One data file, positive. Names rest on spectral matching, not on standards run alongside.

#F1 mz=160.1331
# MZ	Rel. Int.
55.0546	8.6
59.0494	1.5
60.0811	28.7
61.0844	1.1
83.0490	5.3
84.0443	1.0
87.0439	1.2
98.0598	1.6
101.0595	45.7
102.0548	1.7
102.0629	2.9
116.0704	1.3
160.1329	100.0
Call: Ion formula C8H18NO2+; adduct and structure open. Retention time: 16 s.
Assigned peaks: 55.0546: C4H7+; 60.0811: C3H10N+; 83.0490: C5H7O+ (C3H11NO lost); 101.0595: C5H9O2+ (C3H9N lost); 160.1329: precursor

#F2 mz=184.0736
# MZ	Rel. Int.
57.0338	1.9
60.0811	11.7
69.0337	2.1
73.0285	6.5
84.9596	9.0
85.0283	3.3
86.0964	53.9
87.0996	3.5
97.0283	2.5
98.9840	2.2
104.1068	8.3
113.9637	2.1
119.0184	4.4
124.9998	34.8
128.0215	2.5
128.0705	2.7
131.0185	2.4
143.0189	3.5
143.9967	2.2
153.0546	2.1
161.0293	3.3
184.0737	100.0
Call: Tentative: Phosphocholine (C5H14NO4P, [M+H]+), C(C[N+](C)(C)C)OP(=O)([O-])O, or a close isomer. Retention time: 17 s.
Assigned peaks: 60.0811: C3H10N+; 86.0964: C5H12N+ (H3PO4 lost); 98.9840: H4O4P+ (C5H11N lost); 104.1068: C5H14NO+ (HPO3 lost); 124.9998: C2H6O4P+ (C3H9N lost); 184.0737: precursor

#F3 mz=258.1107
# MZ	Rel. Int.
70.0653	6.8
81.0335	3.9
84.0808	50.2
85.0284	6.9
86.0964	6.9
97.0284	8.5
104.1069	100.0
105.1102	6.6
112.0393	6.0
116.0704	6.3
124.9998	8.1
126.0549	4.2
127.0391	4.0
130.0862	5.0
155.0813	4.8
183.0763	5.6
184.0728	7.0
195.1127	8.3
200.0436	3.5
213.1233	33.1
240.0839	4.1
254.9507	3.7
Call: Ion formula C8H21NO6P+; adduct and structure open. Class: Glycerophospholipids. Retention time: 18 s.
Assigned peaks: 70.0653: C4H8N+; 84.0808: C5H10N+; 85.0284: C4H5O2+; 86.0964: C5H12N+; 97.0284: C5H5O2+; 104.1069: C5H14NO+; 112.0393: C5H6NO2+; 116.0704: C5H10NO2+; 124.9998: C2H6O4P+; 126.0549: C6H8NO2+; 127.0391: C6H7O3+; 130.0862: C6H12NO2+; 184.0728: C5H15NO4P+ (C3H6O2 lost)

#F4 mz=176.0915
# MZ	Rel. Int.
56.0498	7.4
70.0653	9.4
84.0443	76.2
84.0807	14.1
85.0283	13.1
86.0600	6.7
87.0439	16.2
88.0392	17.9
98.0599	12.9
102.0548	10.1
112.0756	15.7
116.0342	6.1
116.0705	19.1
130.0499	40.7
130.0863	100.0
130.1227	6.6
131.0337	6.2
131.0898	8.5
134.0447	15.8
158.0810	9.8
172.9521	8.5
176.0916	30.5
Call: C7H14NO4+; most likely C7H13NO4 as [M+H]+. No structure assigned. Class: Carboxylic acids and derivatives. Retention time: 19 s.
Assigned peaks: 56.0498: C3H6N+; 70.0653: C4H8N+; 84.0443: C4H6NO+ (C3H8O3 lost); 84.0807: C5H10N+ (C2H4O4 lost); 85.0283: C4H5O2+ (C3H9NO2 lost); 86.0600: C4H8NO+ (C3H6O3 lost); 87.0439: C4H7O2+ (C3H7NO2 lost); 88.0392: C3H6NO2+ (C4H8O2 lost); 98.0599: C5H8NO+ (C2H6O3 lost); 102.0548: C4H8NO2+ (C3H6O2 lost); 112.0756: C6H10NO+ (CH2O2 + H2O lost); 116.0342: C4H6NO3+ (C3H8O lost); 116.0705: C5H10NO2+ (C2H4O2 lost); 130.0499: C5H8NO3+ (C2H6O lost); 130.0863: C6H12NO2+ (CH2O2 lost); 131.0337: C5H7O4+ (C2H7N lost); 134.0447: C4H8NO4+ (C3H6 lost); 158.0810: C7H12NO3+ (H2O lost); 176.0916: precursor
Ranked candidates for C7H13NO4 [M+H]+: Poly(gamma-ethyl L-glutamate), CCOC(=O)CCC(N)C(=O)O: 0.48; not listed: 0.52

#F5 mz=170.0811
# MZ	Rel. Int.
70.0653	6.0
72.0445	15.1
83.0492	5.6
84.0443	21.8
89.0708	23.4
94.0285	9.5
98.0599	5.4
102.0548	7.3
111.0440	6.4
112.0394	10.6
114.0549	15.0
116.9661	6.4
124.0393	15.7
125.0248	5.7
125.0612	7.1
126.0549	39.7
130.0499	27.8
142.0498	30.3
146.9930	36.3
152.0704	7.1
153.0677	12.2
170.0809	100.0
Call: Ion formula C8H12NO3+; adduct and structure open. Retention time: 21 s.
Assigned peaks: 70.0653: C4H8N+; 72.0445: C3H6NO+ (C5H6O2 lost); 83.0492: C5H7O+ (C3H5NO2 lost); 84.0443: C4H6NO+ (C4H6O2 lost); 94.0285: C5H4NO+ (C3H8O2 lost); 98.0599: C5H8NO+ (C3H4O2 lost); 102.0548: C4H8NO2+ (C4H4O lost); 111.0440: C6H7O2+ (C2H5NO lost); 112.0394: C5H6NO2+ (C3H6O lost); 114.0549: C5H8NO2+ (C3H4O lost); 124.0393: C6H6NO2+ (C2H6O lost); 126.0549: C6H8NO2+ (C2H4O lost); 130.0499: C5H8NO3+ (C3H4 lost); 142.0498: C6H8NO3+ (C2H4 lost); 152.0704: C8H10NO2+ (H2O lost); 170.0809: precursor

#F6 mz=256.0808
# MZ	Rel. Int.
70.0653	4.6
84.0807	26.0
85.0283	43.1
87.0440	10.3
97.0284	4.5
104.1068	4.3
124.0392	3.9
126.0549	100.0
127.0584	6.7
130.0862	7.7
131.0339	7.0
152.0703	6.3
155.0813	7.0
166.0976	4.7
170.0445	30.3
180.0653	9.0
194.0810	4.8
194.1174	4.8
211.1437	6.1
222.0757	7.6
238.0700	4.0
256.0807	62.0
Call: Ion formula C11H14NO6+; adduct and structure open. Retention time: 21 s.
Assigned peaks: 70.0653: C4H8N+; 84.0807: C5H10N+; 85.0283: C4H5O2+; 87.0440: C4H7O2+; 97.0284: C5H5O2+; 126.0549: C6H8NO2+; 131.0339: C5H7O4+; 152.0703: C8H10NO2+; 170.0445: C7H8NO4+ (C4H6O2 lost); 180.0653: C9H10NO3+ (C2H4O3 lost); 194.0810: C10H12NO3+ (CH2O3 lost); 238.0700: C11H12NO5+ (H2O lost); 256.0807: precursor
Ranked candidates for C11H13NO6 [M+H]+: Diroximel, COC(=O)C=CC(=O)OCCN1C(=O)CCC1=O: 0.34; 2-(3-hydroxy-2-methyl-4-oxo-1-pyridinyl)pentanedioic acid, Cc1c(O)c(=O)ccn1C(CCC(=O)O)C(=O)O: 0.20; not listed: 0.46

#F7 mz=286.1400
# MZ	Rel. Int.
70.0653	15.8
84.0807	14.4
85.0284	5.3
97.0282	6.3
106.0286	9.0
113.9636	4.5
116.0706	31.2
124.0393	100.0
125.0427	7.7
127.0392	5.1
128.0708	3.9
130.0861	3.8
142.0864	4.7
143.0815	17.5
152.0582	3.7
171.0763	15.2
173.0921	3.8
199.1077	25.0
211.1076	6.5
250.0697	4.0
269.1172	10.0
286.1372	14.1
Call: C12H20N3O5+; most likely C12H19N3O5 as [M+H]+. No structure assigned. Retention time: 21 s.
Assigned peaks: 70.0653: C4H8N+; 84.0807: C5H10N+; 85.0284: C4H5O2+; 97.0282: C5H5O2+; 106.0286: C6H4NO+; 116.0706: C5H10NO2+; 124.0393: C6H6NO2+; 127.0392: C6H7O3+; 142.0864: C7H12NO2+; 143.0815: C6H11N2O2+; 171.0763: C7H11N2O3+; 199.1077: C9H15N2O3+ (C3H5NO2 lost); 211.1076: C10H15N2O3+ (C2H5NO2 lost); 286.1372: precursor

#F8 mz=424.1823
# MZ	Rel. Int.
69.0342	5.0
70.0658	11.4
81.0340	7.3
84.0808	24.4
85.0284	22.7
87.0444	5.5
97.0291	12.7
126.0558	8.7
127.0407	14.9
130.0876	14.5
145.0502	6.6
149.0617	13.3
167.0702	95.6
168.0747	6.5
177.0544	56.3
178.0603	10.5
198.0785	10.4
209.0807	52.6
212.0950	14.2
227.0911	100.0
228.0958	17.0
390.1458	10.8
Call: Ion formula C17H30NO11+; adduct and structure open. Retention time: 22 s.
Assigned peaks: 69.0342: C4H5O+; 81.0340: C5H5O+; 85.0284: C4H5O2+; 87.0444: C4H7O2+; 97.0291: C5H5O2+; 145.0502: C6H9O4+; 167.0702: C9H11O3+; 177.0544: C10H9O3+; 209.0807: C11H13O4+; 227.0911: C11H15O5+

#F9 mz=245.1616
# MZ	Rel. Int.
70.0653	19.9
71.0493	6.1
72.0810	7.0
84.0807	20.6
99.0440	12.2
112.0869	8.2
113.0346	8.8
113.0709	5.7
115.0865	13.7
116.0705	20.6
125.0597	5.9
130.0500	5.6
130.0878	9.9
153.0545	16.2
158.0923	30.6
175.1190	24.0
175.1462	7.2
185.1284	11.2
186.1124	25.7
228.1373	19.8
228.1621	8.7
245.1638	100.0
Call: [M+H]+ of C10H20N4O3. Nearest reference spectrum C4:0 N-Acyl Arginine, CCCC(=O)NC(CCCN=C(N)N)C(=O)O; the fit is partial, so an isomer is as likely. Retention time: 23 s.
Assigned peaks: 70.0653: C4H8N+; 71.0493: C4H7O+; 72.0810: C4H10N+; 112.0869: C5H10N3+; 113.0346: C4H5N2O2+; 113.0709: C5H9N2O+; 115.0865: C5H11N2O+; 116.0705: C5H10NO2+; 158.0923: C6H12N3O2+ (C4H9NO lost); 175.1190: C6H15N4O2+ (C4H6O lost); 185.1284: C9H17N2O2+ (CH4N2O lost); 186.1124: C9H16NO3+ (CH5N3 lost)

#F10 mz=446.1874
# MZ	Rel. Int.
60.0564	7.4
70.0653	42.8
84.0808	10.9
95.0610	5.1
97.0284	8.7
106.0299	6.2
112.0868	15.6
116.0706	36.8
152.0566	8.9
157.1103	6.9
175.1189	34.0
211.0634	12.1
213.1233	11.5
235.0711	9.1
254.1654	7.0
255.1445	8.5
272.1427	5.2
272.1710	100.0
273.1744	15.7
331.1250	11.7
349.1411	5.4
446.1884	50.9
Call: C17H28N5O9+; most likely C17H27N5O9 as [M+H]+. No structure assigned. Retention time: 24 s.
Assigned peaks: 70.0653: C4H8N+; 84.0808: C5H10N+; 95.0610: C5H7N2+; 97.0284: C5H5O2+; 106.0299: C6H4NO+; 112.0868: C5H10N3+; 116.0706: C5H10NO2+; 152.0566: C5H6N5O+; 175.1189: C6H15N4O2+; 213.1233: C10H17N2O3+; 235.0711: C11H11N2O4+; 254.1654: C16H20N3+; 272.1710: C11H22N5O3+; 331.1250: C12H19N4O7+; 446.1884: precursor

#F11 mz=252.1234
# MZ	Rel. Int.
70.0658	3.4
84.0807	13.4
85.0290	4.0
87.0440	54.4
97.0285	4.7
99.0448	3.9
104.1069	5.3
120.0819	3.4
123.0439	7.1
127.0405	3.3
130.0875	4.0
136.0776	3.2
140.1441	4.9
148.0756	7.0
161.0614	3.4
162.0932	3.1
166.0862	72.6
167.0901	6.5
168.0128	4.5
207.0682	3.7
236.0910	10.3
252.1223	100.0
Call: Ion formula C13H18NO4+; adduct and structure open. Retention time: 27 s.
Assigned peaks: 70.0658: C4H8N+; 84.0807: C5H10N+; 85.0290: C4H5O2+; 87.0440: C4H7O2+; 97.0285: C5H5O2+; 99.0448: C5H7O2+; 104.1069: C5H14NO+; 120.0819: C8H10N+; 123.0439: C7H7O2+; 148.0756: C9H10NO+; 166.0862: C9H12NO2+ (C4H6O2 lost); 236.0910: C12H14NO4+ (CH4 lost); 252.1223: precursor

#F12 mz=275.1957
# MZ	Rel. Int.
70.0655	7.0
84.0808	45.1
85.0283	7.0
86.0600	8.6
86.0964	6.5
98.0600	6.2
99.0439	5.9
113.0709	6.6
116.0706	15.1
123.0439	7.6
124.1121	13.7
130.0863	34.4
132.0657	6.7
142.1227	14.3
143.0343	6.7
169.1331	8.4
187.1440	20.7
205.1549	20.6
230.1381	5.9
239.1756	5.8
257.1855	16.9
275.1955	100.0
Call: C13H27N2O4+; most likely C13H26N2O4 as [M+H]+. No structure assigned. Class: Carboxylic acids and derivatives. Retention time: 27 s.
Assigned peaks: 70.0655: C4H8N+; 84.0808: C5H10N+; 85.0283: C4H5O2+; 86.0600: C4H8NO+; 86.0964: C5H12N+; 98.0600: C5H8NO+; 99.0439: C5H7O2+; 113.0709: C5H9N2O+; 116.0706: C5H10NO2+; 123.0439: C7H7O2+; 124.1121: C8H14N+; 130.0863: C6H12NO2+; 132.0657: C5H10NO3+; 142.1227: C8H16NO+; 143.0343: C6H7O4+; 169.1331: C9H17N2O+; 187.1440: C9H19N2O2+ (C4H8O2 lost); 205.1549: C9H21N2O3+ (C4H6O lost); 230.1381: C11H20NO4+ (C2H7N lost); 239.1756: C13H23N2O2+ (2 H2O lost); 257.1855: C13H25N2O3+ (H2O lost); 275.1955: precursor
Ranked candidates for C13H26N2O4 [M+H]+: CCCC(=O)NC(CCCCNCC(C)O)C(=O)O (in silico): 0.13; not listed: 0.87

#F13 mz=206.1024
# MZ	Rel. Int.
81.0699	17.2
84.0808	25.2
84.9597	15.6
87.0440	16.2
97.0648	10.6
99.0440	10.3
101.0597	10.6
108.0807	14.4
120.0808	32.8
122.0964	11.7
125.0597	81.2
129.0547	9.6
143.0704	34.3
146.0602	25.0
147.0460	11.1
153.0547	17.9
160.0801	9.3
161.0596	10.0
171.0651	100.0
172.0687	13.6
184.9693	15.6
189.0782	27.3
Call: Ion formula C8H16NO5+; adduct and structure open. Retention time: 27 s.
Assigned peaks: 81.0699: C6H9+; 87.0440: C4H7O2+; 97.0648: C6H9O+; 99.0440: C5H7O2+; 101.0597: C5H9O2+; 125.0597: C7H9O2+ (CH7NO3 lost); 129.0547: C6H9O3+ (C2H7NO2 lost); 143.0704: C7H11O3+ (CH5NO2 lost); 153.0547: C8H9O3+ (2 H2O + NH3 lost); 171.0651: C8H11O4+ (H2O + NH3 lost)

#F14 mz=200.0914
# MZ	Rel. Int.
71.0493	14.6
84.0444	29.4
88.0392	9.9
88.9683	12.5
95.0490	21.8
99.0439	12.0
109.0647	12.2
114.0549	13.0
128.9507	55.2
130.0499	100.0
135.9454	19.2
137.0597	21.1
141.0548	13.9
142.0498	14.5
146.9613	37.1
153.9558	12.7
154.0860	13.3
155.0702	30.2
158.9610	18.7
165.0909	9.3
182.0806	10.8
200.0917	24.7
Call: Ion formula C9H14NO4+; adduct and structure open. Retention time: 29 s.
Assigned peaks: 71.0493: C4H7O+; 84.0444: C4H6NO+; 88.0392: C3H6NO2+; 95.0490: C6H7O+; 99.0439: C5H7O2+; 109.0647: C7H9O+ (C2H5NO3 lost); 114.0549: C5H8NO2+ (C4H6O2 lost); 130.0499: C5H8NO3+ (C4H6O lost); 137.0597: C8H9O2+ (CH5NO2 lost); 141.0548: C7H9O3+ (C2H5NO lost); 142.0498: C6H8NO3+ (C3H6O lost); 154.0860: C8H12NO2+ (CH2O2 lost); 155.0702: C8H11O3+ (CH3NO lost); 182.0806: C9H12NO3+ (H2O lost); 200.0917: precursor
Ranked candidates for C9H13NO4 [M+H]+: 5-oxo-1-(3-oxobutyl)pyrrolidine-2-carboxylic acid, CC(=O)CCN1C(=O)CCC1C(=O)O: 0.19; 1-butanoyl-5-oxopyrrolidine-2-carboxylic acid, CCCC(=O)N1C(=O)CCC1C(=O)O: 0.04; O=C1CCC(C(=O)OCC=CCO)N1 (in silico): 0.03; not listed: 0.74

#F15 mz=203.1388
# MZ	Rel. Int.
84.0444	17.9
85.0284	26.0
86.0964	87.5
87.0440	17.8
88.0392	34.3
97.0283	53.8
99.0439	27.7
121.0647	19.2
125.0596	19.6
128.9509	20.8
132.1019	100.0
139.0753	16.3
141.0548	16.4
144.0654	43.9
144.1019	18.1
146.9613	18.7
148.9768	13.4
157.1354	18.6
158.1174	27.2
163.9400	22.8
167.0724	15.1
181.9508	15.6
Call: C9H19N2O3+; most likely C9H18N2O3 as [M+H]+. No structure assigned. Retention time: 30 s.
Assigned peaks: 84.0444: C4H6NO+; 85.0284: C4H5O2+; 86.0964: C5H12N+; 87.0440: C4H7O2+; 88.0392: C3H6NO2+; 97.0283: C5H5O2+; 99.0439: C5H7O2+; 121.0647: C8H9O+ (CH10N2O2 lost); 125.0596: C7H9O2+ (C2H10N2O lost); 132.1019: C6H14NO2+ (C3H5NO lost); 139.0753: C8H11O2+ (CH8N2O lost); 144.0654: C6H10NO3+ (C3H9N lost); 144.1019: C7H14NO2+ (C2H5NO lost); 158.1174: C8H16NO2+ (CH3NO lost)
Ranked candidates for C9H18N2O3 [M+H]+: Ala-Ile, CCC(C)C(NC(=O)C(C)N)C(=O)O: 0.08; Ala-Leu, CC(C)CC(NC(=O)C(C)N)C(=O)O: 0.06; not listed: 0.86

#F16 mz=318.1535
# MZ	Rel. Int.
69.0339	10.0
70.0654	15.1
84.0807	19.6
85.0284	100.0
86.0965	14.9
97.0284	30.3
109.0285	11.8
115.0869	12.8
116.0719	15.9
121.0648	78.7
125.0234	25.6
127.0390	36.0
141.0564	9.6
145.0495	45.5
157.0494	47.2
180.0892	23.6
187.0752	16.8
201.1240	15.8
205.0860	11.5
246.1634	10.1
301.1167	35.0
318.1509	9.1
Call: C14H24NO7+; most likely C14H20O7 as [M+NH4]+. No structure assigned. Retention time: 31 s.
Assigned peaks: 69.0339: C4H5O+; 85.0284: C4H5O2+; 97.0284: C5H5O2+; 109.0285: C6H5O2+; 121.0648: C8H9O+; 125.0234: C6H5O3+; 127.0390: C6H7O3+; 145.0495: C6H9O4+; 157.0494: C7H9O4+; 187.0752: C12H11O2+; 205.0860: C12H13O3+; 318.1509: precursor
Ranked candidates for C14H20O7 [M+NH4]+: Salidroside, OCC1OC(OCCc2ccc(O)cc2)C(O)C(O)C1O: 0.33; OCCc1ccc(OC2OC(CO)C(O)C(O)C2O)cc1: 0.15; not listed: 0.52

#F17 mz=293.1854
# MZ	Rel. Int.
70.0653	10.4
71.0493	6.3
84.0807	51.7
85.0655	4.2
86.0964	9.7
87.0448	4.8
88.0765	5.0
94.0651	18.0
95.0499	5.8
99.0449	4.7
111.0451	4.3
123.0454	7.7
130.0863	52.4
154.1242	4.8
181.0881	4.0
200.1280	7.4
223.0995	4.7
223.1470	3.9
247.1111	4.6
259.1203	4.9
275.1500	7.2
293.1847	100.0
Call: Ion formula C16H25N2O3+; adduct and structure open. Retention time: 31 s.
Assigned peaks: 70.0653: C4H8N+; 71.0493: C4H7O+; 84.0807: C5H10N+; 85.0655: C5H9O+; 86.0964: C5H12N+; 87.0448: C4H7O2+; 88.0765: C4H10NO+; 94.0651: C6H8N+; 95.0499: C6H7O+; 99.0449: C5H7O2+; 111.0451: C6H7O2+; 130.0863: C6H12NO2+; 200.1280: C10H18NO3+ (C6H7N lost); 293.1847: precursor

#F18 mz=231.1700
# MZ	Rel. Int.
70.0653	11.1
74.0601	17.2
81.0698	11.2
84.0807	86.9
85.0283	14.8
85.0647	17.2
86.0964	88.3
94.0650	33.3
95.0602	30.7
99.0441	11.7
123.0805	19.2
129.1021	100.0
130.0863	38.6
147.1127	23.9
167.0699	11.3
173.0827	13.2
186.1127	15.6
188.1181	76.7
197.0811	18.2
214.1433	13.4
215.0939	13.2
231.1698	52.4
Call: C11H23N2O3+; most likely C11H22N2O3 as [M+H]+. No structure assigned. Class: Carboxylic acids and derivatives. Retention time: 33 s.
Assigned peaks: 70.0653: C4H8N+; 74.0601: C3H8NO+; 81.0698: C6H9+; 84.0807: C5H10N+; 85.0283: C4H5O2+; 85.0647: C5H9O+; 86.0964: C5H12N+; 94.0650: C6H8N+; 95.0602: C5H7N2+; 99.0441: C5H7O2+; 129.1021: C6H13N2O+; 130.0863: C6H12NO2+; 147.1127: C6H15N2O2+ (C5H8O lost); 186.1127: C9H16NO3+ (C2H7N lost); 214.1433: C11H20NO3+ (NH3 lost); 231.1698: precursor
Ranked candidates for C11H22N2O3 [M+H]+: 6-amino-2-(3-methylbutanoylamino)hexanoic acid, CC(C)CC(=O)NC(CCCCN)C(=O)O: 0.41; Lys-C5:0, CCCCC(=O)NC(CCCCN)C(=O)O (in silico): 0.05; 6-amino-2-(2-methylbutanoylamino)hexanoic acid, CCC(C)C(=O)NC(CCCCN)C(=O)O: 0.04; 2-amino-6-(pentanoylamino)hexanoic acid, CCCCC(=O)NCCCCC(N)C(=O)O (in silico): 0.03; not listed: 0.47

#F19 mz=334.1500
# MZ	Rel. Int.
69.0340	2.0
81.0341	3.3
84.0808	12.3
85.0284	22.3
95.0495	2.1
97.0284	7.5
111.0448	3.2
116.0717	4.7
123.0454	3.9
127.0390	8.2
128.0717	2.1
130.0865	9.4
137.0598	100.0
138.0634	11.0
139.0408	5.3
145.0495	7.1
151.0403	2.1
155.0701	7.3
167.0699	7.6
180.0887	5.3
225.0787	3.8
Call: Ion formula C14H24NO8+; adduct and structure open. Retention time: 35 s.
Assigned peaks: 85.0284: C4H5O2+; 97.0284: C5H5O2+; 127.0390: C6H7O3+; 137.0598: C8H9O2+; 145.0495: C6H9O4+; 155.0701: C8H11O3+; 167.0699: C9H11O3+

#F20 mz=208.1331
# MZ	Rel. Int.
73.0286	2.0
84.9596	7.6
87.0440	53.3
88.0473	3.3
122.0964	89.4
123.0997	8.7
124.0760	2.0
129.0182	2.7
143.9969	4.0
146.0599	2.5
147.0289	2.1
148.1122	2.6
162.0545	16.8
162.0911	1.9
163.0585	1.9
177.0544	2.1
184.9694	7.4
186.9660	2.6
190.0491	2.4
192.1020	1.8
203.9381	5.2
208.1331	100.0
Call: Ion formula C12H18NO2+; adduct and structure open. Retention time: 38 s.
Assigned peaks: 87.0440: C4H7O2+; 122.0964: C8H12N+ (C4H6O2 lost); 208.1331: precursor
Ranked candidates for C12H18NO2 [M]+: 4-(2,4,6-trimethylpyridin-1-ium-1-yl)butanoic acid, Cc1cc(C)[n+](CCCC(=O)O)c(C)c1: 0.44; not listed: 0.56

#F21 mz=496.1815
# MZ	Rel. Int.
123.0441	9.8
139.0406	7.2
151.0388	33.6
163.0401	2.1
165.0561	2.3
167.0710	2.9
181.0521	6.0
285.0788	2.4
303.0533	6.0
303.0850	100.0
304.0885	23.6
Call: Ion formula C23H30NO11+; adduct and structure open. Retention time: 39 s.
Assigned peaks: 123.0441: C7H7O2+; 151.0388: C8H7O3+; 303.0850: C16H15O6+

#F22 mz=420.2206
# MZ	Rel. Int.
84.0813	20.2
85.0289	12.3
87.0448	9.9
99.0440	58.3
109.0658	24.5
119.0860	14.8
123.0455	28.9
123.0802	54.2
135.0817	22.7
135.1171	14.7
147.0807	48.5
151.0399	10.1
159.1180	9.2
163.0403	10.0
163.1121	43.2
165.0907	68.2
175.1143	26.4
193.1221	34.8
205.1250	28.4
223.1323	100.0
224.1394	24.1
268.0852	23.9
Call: Ion formula C19H34NO9+; adduct and structure open. Retention time: 39 s.
Assigned peaks: 85.0289: C4H5O2+; 87.0448: C4H7O2+; 99.0440: C5H7O2+; 109.0658: C7H9O+; 119.0860: C9H11+; 135.1171: C10H15+; 147.0807: C10H11O+; 151.0399: C8H7O3+; 159.1180: C12H15+; 163.1121: C11H15O+; 165.0907: C10H13O2+; 193.1221: C12H17O2+; 223.1323: C13H19O3+

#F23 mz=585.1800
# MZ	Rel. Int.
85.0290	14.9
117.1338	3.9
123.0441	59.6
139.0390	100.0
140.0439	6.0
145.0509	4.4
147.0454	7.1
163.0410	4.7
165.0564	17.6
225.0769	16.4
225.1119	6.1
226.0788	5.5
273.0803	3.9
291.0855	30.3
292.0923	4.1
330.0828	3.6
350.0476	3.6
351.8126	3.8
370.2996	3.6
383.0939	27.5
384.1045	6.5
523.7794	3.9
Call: C26H33O15+; most likely C26H32O15 as [M+H]+. No structure assigned. Class: Flavonoids. Retention time: 44 s.
Assigned peaks: 85.0290: C4H5O2+; 123.0441: C7H7O2+; 139.0390: C7H7O3+; 225.0769: C11H13O5+; 225.1119: C12H17O4+; 291.0855: C15H15O6+; 383.0939: C17H19O10+

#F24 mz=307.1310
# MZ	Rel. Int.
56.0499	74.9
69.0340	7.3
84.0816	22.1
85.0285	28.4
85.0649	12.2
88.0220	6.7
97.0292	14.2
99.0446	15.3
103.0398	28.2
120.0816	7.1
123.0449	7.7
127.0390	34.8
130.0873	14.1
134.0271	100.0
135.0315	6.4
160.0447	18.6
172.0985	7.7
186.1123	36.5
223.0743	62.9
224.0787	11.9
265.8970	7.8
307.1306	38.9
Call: C12H23N2O5S+; most likely C12H22N2O5S as [M+H]+. No structure assigned. Retention time: 46 s.
Assigned peaks: 56.0499: C3H6N+; 69.0340: C4H5O+; 84.0816: C5H10N+; 85.0285: C4H5O2+; 85.0649: C5H9O+; 88.0220: C3H6NS+; 97.0292: C5H5O2+; 99.0446: C5H7O2+; 103.0398: C4H7O3+; 120.0816: C8H10N+; 123.0449: C7H7O2+; 127.0390: C6H7O3+; 130.0873: C6H12NO2+; 134.0271: C4H8NO2S+; 186.1123: C9H16NO3+; 223.0743: C7H15N2O4S+ (C5H8O lost); 307.1306: precursor
Ranked candidates for C12H22N2O5S [M+H]+: CCCCC(=O)NC(CCSCC(N)C(=O)O)C(=O)O: 0.14; not listed: 0.86

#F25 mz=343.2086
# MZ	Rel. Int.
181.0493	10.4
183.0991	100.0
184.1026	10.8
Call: Ion formula C16H32NaO6+; adduct and structure open. Retention time: 48 s.
Assigned peaks: 183.0991: C8H16NaO3+

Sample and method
Species: Homo sapiens
Mass spectrometer: Q Exactive
Preparation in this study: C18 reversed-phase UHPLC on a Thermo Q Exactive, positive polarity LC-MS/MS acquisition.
Material: feces
Method: C18 RP-UHPLC, positive mode, Q Exactive
Title: ONR HumanStudy
Keywords: Sleep
